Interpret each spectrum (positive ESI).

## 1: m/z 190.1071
{190.107|1.00 [C8H16NO4+ precursor] 59.073|0.78 58.065|0.84 [C3H8N+] 58.062|0.17}
Best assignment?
Composition C8H16NO4+; not identified further. Estimated probability 0.90. Eluted at 3.4 min. Collision energy 50.

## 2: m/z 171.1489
{171.149|0.67 [C9H19N2O+ precursor] 89.071|0.74 [C3H9N2O+] 72.045|0.91 [C3H6NO+] 57.070|0.29 [C4H9+] 55.054|0.27 [C4H7+] 46.065|1.00 [C2H8N+]}
What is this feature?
[M+H]+ of C9H18N2O: 3-Cyclohexyl-1,1-dimethylurea, CN(C)C(=O)NC1CCCCC1. Estimated probability 0.91. Eluted at 3.4 min. Collision energy 50.
Possible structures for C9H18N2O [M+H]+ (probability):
  0.91 3-Cyclohexyl-1,1-dimethylurea, CN(C)C(=O)NC1CCCCC1
  0.09 none of these

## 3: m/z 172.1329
{126.101|0.29 109.101|0.88 [C8H13+] 81.070|0.32 [C6H9+] 67.054|1.00 [C5H7+] 55.054|0.31 [C4H7+] 49.918|0.24}
Best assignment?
Composition C9H18NO2+; not identified further. Estimated probability 1.00. Eluted at 3.4 min. Collision energy 50.

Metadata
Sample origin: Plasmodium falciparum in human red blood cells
Acquired on: Thermo Orbitrap Exploris 240
Health: infected
Strain: PfD7-GFP
Time: 12 h
Dose: 41 µM
Material: red blood cells
Run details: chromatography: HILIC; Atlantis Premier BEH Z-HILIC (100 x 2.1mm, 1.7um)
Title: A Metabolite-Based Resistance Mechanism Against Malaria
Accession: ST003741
